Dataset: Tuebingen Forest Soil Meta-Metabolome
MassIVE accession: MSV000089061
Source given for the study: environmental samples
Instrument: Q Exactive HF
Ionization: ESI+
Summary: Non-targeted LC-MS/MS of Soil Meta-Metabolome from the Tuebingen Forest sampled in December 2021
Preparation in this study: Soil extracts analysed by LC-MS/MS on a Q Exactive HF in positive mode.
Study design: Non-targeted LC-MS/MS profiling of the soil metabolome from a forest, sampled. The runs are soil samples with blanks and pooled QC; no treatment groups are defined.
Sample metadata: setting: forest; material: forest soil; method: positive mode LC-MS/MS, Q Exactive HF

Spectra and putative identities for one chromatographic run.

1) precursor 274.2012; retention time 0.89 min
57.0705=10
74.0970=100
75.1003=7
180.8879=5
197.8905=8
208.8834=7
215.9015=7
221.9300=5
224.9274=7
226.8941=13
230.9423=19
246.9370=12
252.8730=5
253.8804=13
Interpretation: Ion formula C14H28NO4+; adduct and structure open.
Peaks:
  57.0705 = C4H9+

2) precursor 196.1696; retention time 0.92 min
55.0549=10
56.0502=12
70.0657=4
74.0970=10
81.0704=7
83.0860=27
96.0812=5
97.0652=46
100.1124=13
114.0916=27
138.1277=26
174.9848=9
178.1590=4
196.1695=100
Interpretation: Ion formula C12H22NO+; adduct and structure open.
Peaks:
  196.1695 = precursor
  178.1590 = C12H20N+ (H2O lost)
  138.1277 = C9H16N+ (C3H6O lost)
  114.0916 = C6H12NO+ (C6H10 lost)
  100.1124 = C6H14N+ (C6H8O lost)
  97.0652 = C6H9O+ (C6H13N lost)
  96.0812 = C6H10N+ (C6H12O lost)
  83.0860 = C6H11+ (C6H11NO lost)
  81.0704 = C6H9+ (C6H13NO lost)
  74.0970 = C4H12N+ (C8H10O lost)
  70.0657 = C4H8N+ (C8H14O lost)
  56.0502 = C3H6N+ (C9H16O lost)
  55.0549 = C4H7+ (C8H15NO lost)

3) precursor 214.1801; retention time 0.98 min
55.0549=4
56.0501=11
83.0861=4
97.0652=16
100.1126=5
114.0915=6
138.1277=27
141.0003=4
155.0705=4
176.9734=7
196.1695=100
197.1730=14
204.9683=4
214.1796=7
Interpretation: Ion C12H24NO2+, likely [M+H]+ of C12H23NO2; structure open.
Peaks:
  214.1796 = precursor
  196.1695 = C12H22NO+ (H2O lost)
  138.1277 = C9H16N+ (C3H8O2 lost)
  114.0915 = C6H12NO+ (C6H12O lost)
  100.1126 = C6H14N+ (C6H10O2 lost)
  97.0652 = C6H9O+ (C6H15NO lost)
  83.0861 = C6H11+ (C6H13NO2 lost)
  56.0501 = C3H6N+ (C9H18O2 lost)

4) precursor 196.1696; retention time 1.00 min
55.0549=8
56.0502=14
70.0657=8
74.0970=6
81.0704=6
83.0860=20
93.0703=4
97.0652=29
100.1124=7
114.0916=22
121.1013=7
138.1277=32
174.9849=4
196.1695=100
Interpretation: Ion formula C12H22NO+; adduct and structure open.
Peaks:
  196.1695 = precursor
  138.1277 = C9H16N+ (C3H6O lost)
  114.0916 = C6H12NO+ (C6H10 lost)
  100.1124 = C6H14N+ (C6H8O lost)
  97.0652 = C6H9O+ (C6H13N lost)
  93.0703 = C7H9+ (C5H13NO lost)
  83.0860 = C6H11+ (C6H11NO lost)
  81.0704 = C6H9+ (C6H13NO lost)
  74.0970 = C4H12N+ (C8H10O lost)
  70.0657 = C4H8N+ (C8H14O lost)
  56.0502 = C3H6N+ (C9H16O lost)
  55.0549 = C4H7+ (C8H15NO lost)

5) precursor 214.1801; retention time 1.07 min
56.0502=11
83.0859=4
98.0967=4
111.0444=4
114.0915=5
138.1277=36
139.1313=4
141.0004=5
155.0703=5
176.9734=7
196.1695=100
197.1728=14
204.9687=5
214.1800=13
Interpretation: Ion C12H24NO2+, likely [M+H]+ of C12H23NO2; structure open.
Peaks:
  214.1800 = precursor
  196.1695 = C12H22NO+ (H2O lost)
  138.1277 = C9H16N+ (C3H8O2 lost)
  114.0915 = C6H12NO+ (C6H12O lost)
  56.0502 = C3H6N+ (C9H18O2 lost)

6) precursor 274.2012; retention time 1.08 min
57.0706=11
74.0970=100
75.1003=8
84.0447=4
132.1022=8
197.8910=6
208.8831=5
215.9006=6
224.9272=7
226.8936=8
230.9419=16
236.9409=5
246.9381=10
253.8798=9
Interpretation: Ion formula C14H28NO4+; adduct and structure open.
Peaks:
  57.0706 = C4H9+

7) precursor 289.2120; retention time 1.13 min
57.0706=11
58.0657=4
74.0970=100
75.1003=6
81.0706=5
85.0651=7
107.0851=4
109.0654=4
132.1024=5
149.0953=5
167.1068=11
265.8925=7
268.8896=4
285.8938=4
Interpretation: Ion formula C14H29N2O4+; adduct and structure open. This ion alone may not settle the call.
Peaks:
  132.1024 = C6H14NO2+ (C8H15NO2 lost)
  107.0851 = C8H11+ (C6H18N2O4 lost)
  85.0651 = C5H9O+
  81.0706 = C6H9+
  74.0970 = C4H12N+
  58.0657 = C3H8N+
  57.0706 = C4H9+

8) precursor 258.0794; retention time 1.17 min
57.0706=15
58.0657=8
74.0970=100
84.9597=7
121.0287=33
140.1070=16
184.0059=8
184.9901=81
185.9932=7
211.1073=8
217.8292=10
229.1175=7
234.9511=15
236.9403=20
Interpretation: Ion C11H16NO4S+, likely [M+H]+ of C11H15NO4S; structure open. Class: Benzene and substituted derivatives.
Peaks:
  184.9901 = C7H5O4S+ (C4H11N lost)
  184.0059 = C7H6NO3S+ (C4H10O lost)
  140.1070 = C8H14NO+ (C3H2O3S lost)
  121.0287 = C7H5O2+ (C4H11NO2S lost)
  74.0970 = C4H12N+ (C7H4O4S lost)
  58.0657 = C3H8N+
  57.0706 = C4H9+

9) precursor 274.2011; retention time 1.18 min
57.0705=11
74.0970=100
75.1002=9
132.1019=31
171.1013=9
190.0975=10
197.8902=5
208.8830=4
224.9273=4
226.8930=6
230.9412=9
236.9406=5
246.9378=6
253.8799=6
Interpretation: Ion formula C14H28NO4+; adduct and structure open.
Peaks:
  171.1013 = C9H15O3+ (C5H13NO lost)
  57.0705 = C4H9+

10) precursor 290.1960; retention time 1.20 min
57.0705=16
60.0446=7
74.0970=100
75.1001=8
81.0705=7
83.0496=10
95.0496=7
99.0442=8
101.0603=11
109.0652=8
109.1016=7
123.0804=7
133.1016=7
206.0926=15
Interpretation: Ion formula C14H28NO5+; adduct and structure open.
Peaks:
  123.0804 = C8H11O+ (C6H17NO4 lost)
  109.1016 = C8H13+ (C6H15NO5 lost)
  109.0652 = C7H9O+ (C7H19NO4 lost)
  101.0603 = C5H9O2+ (C9H19NO3 lost)
  99.0442 = C5H7O2+ (C9H21NO3 lost)
  95.0496 = C6H7O+ (C8H21NO4 lost)
  83.0496 = C5H7O+
  81.0705 = C6H9+
  57.0705 = C4H9+

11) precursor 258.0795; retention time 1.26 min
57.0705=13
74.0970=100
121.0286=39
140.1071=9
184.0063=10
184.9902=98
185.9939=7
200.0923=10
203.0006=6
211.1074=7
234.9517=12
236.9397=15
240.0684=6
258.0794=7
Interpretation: Ion C11H16NO4S+, likely [M+H]+ of C11H15NO4S; structure open. Class: Benzene and substituted derivatives.
Peaks:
  258.0794 = precursor
  240.0684 = C11H14NO3S+ (H2O lost)
  200.0923 = C9H14NO4+ (C2H2S lost)
  184.9902 = C7H5O4S+ (C4H11N lost)
  184.0063 = C7H6NO3S+ (C4H10O lost)
  140.1071 = C8H14NO+ (C3H2O3S lost)
  121.0286 = C7H5O2+ (C4H11NO2S lost)
  74.0970 = C4H12N+ (C7H4O4S lost)
  57.0705 = C4H9+

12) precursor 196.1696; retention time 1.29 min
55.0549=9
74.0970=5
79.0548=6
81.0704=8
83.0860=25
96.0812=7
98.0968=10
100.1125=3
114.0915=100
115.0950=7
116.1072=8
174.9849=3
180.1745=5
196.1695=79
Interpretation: Ion formula C12H22NO+; adduct and structure open.
Peaks:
  196.1695 = precursor
  116.1072 = C6H14NO+ (C6H8 lost)
  114.0915 = C6H12NO+ (C6H10 lost)
  98.0968 = C6H12N+ (C6H10O lost)
  96.0812 = C6H10N+ (C6H12O lost)
  83.0860 = C6H11+ (C6H11NO lost)
  81.0704 = C6H9+ (C6H13NO lost)
  79.0548 = C6H7+ (C6H15NO lost)
  74.0970 = C4H12N+ (C8H10O lost)
  55.0549 = C4H7+ (C8H15NO lost)

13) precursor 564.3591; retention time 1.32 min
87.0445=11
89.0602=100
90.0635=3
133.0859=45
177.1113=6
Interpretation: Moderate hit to dodecaethylene glycol, O(CCOCCOCCO)CCOCCOCCOCCOCCOCCOCCOCCOCCO; C24H50O13 as [M+NH4]+. The formula is firmer than the structure. Class: Organooxygen compounds.
Peaks:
  89.0602 = C4H9O2+
  87.0445 = C4H7O2+

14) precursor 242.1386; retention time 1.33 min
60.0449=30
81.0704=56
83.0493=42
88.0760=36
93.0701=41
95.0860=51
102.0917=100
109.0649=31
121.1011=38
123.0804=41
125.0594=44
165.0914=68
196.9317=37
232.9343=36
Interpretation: Ion formula C12H20NO4+; adduct and structure open.
Peaks:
  165.0914 = C10H13O2+ (C2H7NO2 lost)
  125.0594 = C7H9O2+ (C5H11NO2 lost)
  123.0804 = C8H11O+ (C4H9NO3 lost)
  109.0649 = C7H9O+ (C5H11NO3 lost)
  95.0860 = C7H11+ (C5H9NO4 lost)
  93.0701 = C7H9+ (C5H11NO4 lost)
  83.0493 = C5H7O+ (C7H13NO3 lost)
  81.0704 = C6H9+ (C6H11NO4 lost)

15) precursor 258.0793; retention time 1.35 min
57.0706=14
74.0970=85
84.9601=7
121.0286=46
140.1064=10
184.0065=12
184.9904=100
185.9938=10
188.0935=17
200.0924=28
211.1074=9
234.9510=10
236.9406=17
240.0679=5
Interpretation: Ion C11H16NO4S+, likely [M+H]+ of C11H15NO4S; structure open. Class: Benzene and substituted derivatives.
Peaks:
  200.0924 = C9H14NO4+ (C2H2S lost)
  184.9904 = C7H5O4S+ (C4H11N lost)
  184.0065 = C7H6NO3S+ (C4H10O lost)
  140.1064 = C8H14NO+ (C3H2O3S lost)
  121.0286 = C7H5O2+ (C4H11NO2S lost)
  74.0970 = C4H12N+ (C7H4O4S lost)
  57.0706 = C4H9+

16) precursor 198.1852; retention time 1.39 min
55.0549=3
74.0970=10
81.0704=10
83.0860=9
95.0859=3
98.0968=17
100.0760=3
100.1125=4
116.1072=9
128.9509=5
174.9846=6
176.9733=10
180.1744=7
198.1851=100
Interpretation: Ion C12H24NO+, likely [M+H]+ of C12H23NO; structure open.
Peaks:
  198.1851 = precursor
  180.1744 = C12H22N+ (H2O lost)
  116.1072 = C6H14NO+ (C6H10 lost)
  100.1125 = C6H14N+ (C6H10O lost)
  100.0760 = C5H10NO+ (C7H14 lost)
  98.0968 = C6H12N+ (C6H12O lost)
  95.0859 = C7H11+ (C5H13NO lost)
  83.0860 = C6H11+ (C6H13NO lost)
  81.0704 = C6H9+ (C6H15NO lost)
  74.0970 = C4H12N+ (C8H12O lost)
  55.0549 = C4H7+ (C8H17NO lost)
Chance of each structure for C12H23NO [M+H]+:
  2-(cyclohexylamino)cyclohexan-1-ol, OC1CCCCC1NC1CCCCC1, p=0.10
  not listed, p=0.90

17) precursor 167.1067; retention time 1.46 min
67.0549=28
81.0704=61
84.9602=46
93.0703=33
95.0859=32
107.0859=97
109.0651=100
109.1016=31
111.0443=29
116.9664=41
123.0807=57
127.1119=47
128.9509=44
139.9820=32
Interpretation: Ion formula C10H15O2+; adduct and structure open.
Peaks:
  123.0807 = C8H11O+ (C2H4O lost)
  111.0443 = C6H7O2+ (C4H8 lost)
  109.1016 = C8H13+ (C2H2O2 lost)
  109.0651 = C7H9O+ (C3H6O lost)
  107.0859 = C8H11+ (C2H4O2 lost)
  95.0859 = C7H11+ (C3H4O2 lost)
  93.0703 = C7H9+ (C3H6O2 lost)
  81.0704 = C6H9+ (C4H6O2 lost)
  67.0549 = C5H7+ (C5H8O2 lost)

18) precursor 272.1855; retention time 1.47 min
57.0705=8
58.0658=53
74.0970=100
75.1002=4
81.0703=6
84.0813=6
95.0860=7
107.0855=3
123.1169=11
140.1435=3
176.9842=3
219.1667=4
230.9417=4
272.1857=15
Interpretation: Ion formula C14H26NO4+; adduct and structure open.
Peaks:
  272.1857 = precursor
  123.1169 = C9H15+ (C5H11NO4 lost)
  95.0860 = C7H11+ (C7H15NO4 lost)
  84.0813 = C5H10N+ (C9H16O4 lost)
  81.0703 = C6H9+ (C8H17NO4 lost)
  74.0970 = C4H12N+ (C10H14O4 lost)
  58.0658 = C3H8N+
  57.0705 = C4H9+

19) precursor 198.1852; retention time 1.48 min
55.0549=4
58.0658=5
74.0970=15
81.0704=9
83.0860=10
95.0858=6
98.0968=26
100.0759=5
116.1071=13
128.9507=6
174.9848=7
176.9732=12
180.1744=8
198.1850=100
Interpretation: Ion C12H24NO+, likely [M+H]+ of C12H23NO; structure open.
Peaks:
  198.1850 = precursor
  180.1744 = C12H22N+ (H2O lost)
  116.1071 = C6H14NO+ (C6H10 lost)
  100.0759 = C5H10NO+ (C7H14 lost)
  98.0968 = C6H12N+ (C6H12O lost)
  95.0858 = C7H11+ (C5H13NO lost)
  83.0860 = C6H11+ (C6H13NO lost)
  81.0704 = C6H9+ (C6H15NO lost)
  74.0970 = C4H12N+ (C8H12O lost)
  58.0658 = C3H8N+ (C9H16O lost)
  55.0549 = C4H7+ (C8H17NO lost)
Chance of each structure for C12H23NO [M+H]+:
  2-(cyclohexylamino)cyclohexan-1-ol, OC1CCCCC1NC1CCCCC1, p=0.10
  not listed, p=0.90

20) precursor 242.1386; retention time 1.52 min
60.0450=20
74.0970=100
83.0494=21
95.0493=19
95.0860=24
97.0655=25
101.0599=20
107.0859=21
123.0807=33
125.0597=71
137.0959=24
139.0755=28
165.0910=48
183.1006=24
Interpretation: Ion formula C12H20NO4+; adduct and structure open.
Peaks:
  165.0910 = C10H13O2+ (C2H7NO2 lost)
  139.0755 = C8H11O2+ (C4H9NO2 lost)
  137.0959 = C9H13O+ (C3H7NO3 lost)
  125.0597 = C7H9O2+ (C5H11NO2 lost)
  123.0807 = C8H11O+ (C4H9NO3 lost)
  107.0859 = C8H11+ (C4H9NO4 lost)
  101.0599 = C5H9O2+ (C7H11NO2 lost)
  97.0655 = C6H9O+ (C6H11NO3 lost)
  95.0860 = C7H11+ (C5H9NO4 lost)
  95.0493 = C6H7O+ (C6H13NO3 lost)
  83.0494 = C5H7O+ (C7H13NO3 lost)

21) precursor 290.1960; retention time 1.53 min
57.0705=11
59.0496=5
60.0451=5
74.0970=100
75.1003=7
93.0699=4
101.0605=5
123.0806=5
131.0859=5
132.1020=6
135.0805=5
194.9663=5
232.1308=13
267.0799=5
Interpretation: Ion formula C14H28NO5+; adduct and structure open.
Peaks:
  135.0805 = C9H11O+ (C5H17NO4 lost)
  123.0806 = C8H11O+ (C6H17NO4 lost)
  101.0605 = C5H9O2+ (C9H19NO3 lost)
  93.0699 = C7H9+ (C7H19NO5 lost)
  59.0496 = C3H7O+
  57.0705 = C4H9+

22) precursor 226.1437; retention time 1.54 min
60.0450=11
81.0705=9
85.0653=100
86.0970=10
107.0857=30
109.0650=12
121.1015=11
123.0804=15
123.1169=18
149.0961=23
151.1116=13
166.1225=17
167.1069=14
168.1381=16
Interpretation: Ion formula probably C12H20NO3+.
Peaks:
  168.1381 = C10H18NO+ (C2H2O2 lost)
  167.1069 = C10H15O2+ (C2H5NO lost)
  166.1225 = C10H16NO+ (C2H4O2 lost)
  151.1116 = C10H15O+ (C2H5NO2 lost)
  149.0961 = C10H13O+ (C2H7NO2 lost)
  123.1169 = C9H15+ (C3H5NO3 lost)
  123.0804 = C8H11O+ (C4H9NO2 lost)
  109.0650 = C7H9O+ (C5H11NO2 lost)
  107.0857 = C8H11+ (C4H9NO3 lost)
  86.0970 = C5H12N+ (C7H8O3 lost)
  85.0653 = C5H9O+ (C7H11NO2 lost)
  81.0705 = C6H9+ (C6H11NO3 lost)
  60.0450 = C2H6NO+ (C10H14O2 lost)

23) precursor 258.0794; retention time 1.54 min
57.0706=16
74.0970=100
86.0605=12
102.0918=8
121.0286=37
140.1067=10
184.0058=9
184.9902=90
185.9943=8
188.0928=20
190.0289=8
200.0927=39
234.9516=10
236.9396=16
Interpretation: Ion C11H16NO4S+, likely [M+H]+ of C11H15NO4S; structure open. Class: Benzene and substituted derivatives.
Peaks:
  200.0927 = C9H14NO4+ (C2H2S lost)
  188.0928 = C8H14NO4+ (C3H2S lost)
  184.9902 = C7H5O4S+ (C4H11N lost)
  184.0058 = C7H6NO3S+ (C4H10O lost)
  140.1067 = C8H14NO+ (C3H2O3S lost)
  121.0286 = C7H5O2+ (C4H11NO2S lost)
  102.0918 = C5H12NO+ (C6H4O3S lost)
  86.0605 = C4H8NO+ (C7H8O3S lost)
  74.0970 = C4H12N+ (C7H4O4S lost)
  57.0706 = C4H9+

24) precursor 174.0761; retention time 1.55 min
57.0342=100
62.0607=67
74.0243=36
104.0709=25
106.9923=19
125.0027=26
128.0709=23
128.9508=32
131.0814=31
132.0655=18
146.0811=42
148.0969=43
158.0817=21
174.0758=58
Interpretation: Ion formula C7H12NO4+; adduct and structure open.
Peaks:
  174.0758 = precursor
  146.0811 = C6H12NO3+ (CO lost)
  132.0655 = C5H10NO3+ (C2H2O lost)
  128.0709 = C6H10NO2+ (CH2O2 lost)
  104.0709 = C4H10NO2+ (C3H2O2 lost)
  74.0243 = C2H4NO2+ (C5H8O2 lost)
  62.0607 = C2H8NO+ (C5H4O3 lost)
  57.0342 = C3H5O+ (C4H7NO3 lost)

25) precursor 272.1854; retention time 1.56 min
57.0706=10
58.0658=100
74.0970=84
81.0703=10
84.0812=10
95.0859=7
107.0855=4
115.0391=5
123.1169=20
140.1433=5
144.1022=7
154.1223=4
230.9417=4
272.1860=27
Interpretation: Ion formula C14H26NO4+; adduct and structure open.
Peaks:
  272.1860 = precursor
  154.1223 = C9H16NO+ (C5H10O3 lost)
  144.1022 = C7H14NO2+ (C7H12O2 lost)
  140.1433 = C9H18N+ (C5H8O4 lost)
  123.1169 = C9H15+ (C5H11NO4 lost)
  115.0391 = C5H7O3+ (C9H19NO lost)
  107.0855 = C8H11+ (C6H15NO4 lost)
  95.0859 = C7H11+ (C7H15NO4 lost)
  84.0812 = C5H10N+ (C9H16O4 lost)
  81.0703 = C6H9+ (C8H17NO4 lost)
  74.0970 = C4H12N+ (C10H14O4 lost)
  58.0658 = C3H8N+
  57.0706 = C4H9+

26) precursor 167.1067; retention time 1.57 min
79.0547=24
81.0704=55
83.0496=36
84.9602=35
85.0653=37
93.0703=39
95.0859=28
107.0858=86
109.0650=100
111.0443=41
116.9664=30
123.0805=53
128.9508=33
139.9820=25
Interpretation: Ion formula C10H15O2+; adduct and structure open.
Peaks:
  123.0805 = C8H11O+ (C2H4O lost)
  111.0443 = C6H7O2+ (C4H8 lost)
  109.0650 = C7H9O+ (C3H6O lost)
  107.0858 = C8H11+ (C2H4O2 lost)
  95.0859 = C7H11+ (C3H4O2 lost)
  93.0703 = C7H9+ (C3H6O2 lost)
  85.0653 = C5H9O+ (C5H6O lost)
  83.0496 = C5H7O+ (C5H8O lost)
  81.0704 = C6H9+ (C4H6O2 lost)
  79.0547 = C6H7+ (C4H8O2 lost)

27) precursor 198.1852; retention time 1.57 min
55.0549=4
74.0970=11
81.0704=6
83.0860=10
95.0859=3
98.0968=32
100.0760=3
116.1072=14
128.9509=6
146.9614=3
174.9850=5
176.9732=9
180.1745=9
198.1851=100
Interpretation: Ion formula C12H24NO+; adduct and structure open.
Peaks:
  198.1851 = precursor
  180.1745 = C12H22N+ (H2O lost)
  116.1072 = C6H14NO+ (C6H10 lost)
  100.0760 = C5H10NO+ (C7H14 lost)
  98.0968 = C6H12N+ (C6H12O lost)
  95.0859 = C7H11+ (C5H13NO lost)
  83.0860 = C6H11+ (C6H13NO lost)
  81.0704 = C6H9+ (C6H15NO lost)
  74.0970 = C4H12N+ (C8H12O lost)
  55.0549 = C4H7+ (C8H17NO lost)

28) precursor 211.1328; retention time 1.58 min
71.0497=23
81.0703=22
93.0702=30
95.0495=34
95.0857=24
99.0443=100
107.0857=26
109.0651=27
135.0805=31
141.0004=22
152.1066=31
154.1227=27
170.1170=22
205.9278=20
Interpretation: Ion formula C12H19O3+; adduct and structure open.
Peaks:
  135.0805 = C9H11O+ (C3H8O2 lost)
  109.0651 = C7H9O+ (C5H10O2 lost)
  107.0857 = C8H11+ (C4H8O3 lost)
  99.0443 = C5H7O2+ (C7H12O lost)
  95.0857 = C7H11+ (C5H8O3 lost)
  95.0495 = C6H7O+ (C6H12O2 lost)
  93.0702 = C7H9+ (C5H10O3 lost)
  81.0703 = C6H9+ (C6H10O3 lost)
  71.0497 = C4H7O+ (C8H12O2 lost)

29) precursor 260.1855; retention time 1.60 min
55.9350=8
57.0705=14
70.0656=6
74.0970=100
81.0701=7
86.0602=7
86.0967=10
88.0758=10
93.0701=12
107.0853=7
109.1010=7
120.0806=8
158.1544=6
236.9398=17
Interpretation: Ion formula C13H26NO4+; adduct and structure open.
Peaks:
  158.1544 = C9H20NO+ (C4H6O3 lost)
  109.1010 = C8H13+ (C5H13NO4 lost)
  107.0853 = C8H11+ (C5H15NO4 lost)
  93.0701 = C7H9+ (C6H17NO4 lost)
  81.0701 = C6H9+ (C7H17NO4 lost)
  57.0705 = C4H9+

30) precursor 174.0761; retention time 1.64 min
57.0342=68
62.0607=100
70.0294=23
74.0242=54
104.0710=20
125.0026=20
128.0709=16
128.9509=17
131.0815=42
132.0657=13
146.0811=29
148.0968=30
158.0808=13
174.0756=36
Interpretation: Ion formula C7H12NO4+; adduct and structure open.
Peaks:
  174.0756 = precursor
  146.0811 = C6H12NO3+ (CO lost)
  132.0657 = C5H10NO3+ (C2H2O lost)
  128.0709 = C6H10NO2+ (CH2O2 lost)
  104.0710 = C4H10NO2+ (C3H2O2 lost)
  74.0242 = C2H4NO2+ (C5H8O2 lost)
  70.0294 = C3H4NO+ (C4H8O3 lost)
  62.0607 = C2H8NO+ (C5H4O3 lost)
  57.0342 = C3H5O+ (C4H7NO3 lost)

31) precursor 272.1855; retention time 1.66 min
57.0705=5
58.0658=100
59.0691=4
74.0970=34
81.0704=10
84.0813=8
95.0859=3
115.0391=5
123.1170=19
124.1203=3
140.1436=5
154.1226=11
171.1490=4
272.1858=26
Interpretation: Ion C14H26NO4+, likely [M+H]+ of C14H25NO4; structure open.
Peaks:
  272.1858 = precursor
  154.1226 = C9H16NO+ (C5H10O3 lost)
  140.1436 = C9H18N+ (C5H8O4 lost)
  123.1170 = C9H15+ (C5H11NO4 lost)
  115.0391 = C5H7O3+ (C9H19NO lost)
  84.0813 = C5H10N+ (C9H16O4 lost)
  81.0704 = C6H9+ (C8H17NO4 lost)
  74.0970 = C4H12N+ (C10H14O4 lost)
  58.0658 = C3H8N+
  57.0705 = C4H9+
Chance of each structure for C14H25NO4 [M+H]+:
  CC1(C)CC(OC(=O)CCCC(=O)O)CC(C)(C)N1, p=0.11
  COC(=O)CCC(=O)OC1CC(C)(C)NC(C)(C)C1, p=0.09
  not listed, p=0.80

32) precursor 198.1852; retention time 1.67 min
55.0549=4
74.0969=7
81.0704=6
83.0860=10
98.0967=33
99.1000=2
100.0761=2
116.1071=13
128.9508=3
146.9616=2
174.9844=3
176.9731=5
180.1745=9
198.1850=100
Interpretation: Ion C12H24NO+, likely [M+H]+ of C12H23NO; structure open.
Peaks:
  198.1850 = precursor
  180.1745 = C12H22N+ (H2O lost)
  116.1071 = C6H14NO+ (C6H10 lost)
  100.0761 = C5H10NO+ (C7H14 lost)
  98.0967 = C6H12N+ (C6H12O lost)
  83.0860 = C6H11+ (C6H13NO lost)
  81.0704 = C6H9+ (C6H15NO lost)
  74.0969 = C4H12N+ (C8H12O lost)
  55.0549 = C4H7+ (C8H17NO lost)
Chance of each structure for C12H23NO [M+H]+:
  2-(cyclohexylamino)cyclohexan-1-ol, OC1CCCCC1NC1CCCCC1, p=0.10
  not listed, p=0.90

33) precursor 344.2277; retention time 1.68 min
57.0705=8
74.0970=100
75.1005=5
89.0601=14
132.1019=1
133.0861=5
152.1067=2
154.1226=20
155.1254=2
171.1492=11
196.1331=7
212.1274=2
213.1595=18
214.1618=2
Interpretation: Ion formula C14H34NO8+; adduct and structure open. Class: Organooxygen compounds.
Peaks:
  196.1331 = C11H18NO2+ (C3H16O6 lost)
  154.1226 = C9H16NO+ (C5H18O7 lost)
  89.0601 = C4H9O2+
  57.0705 = C4H9+
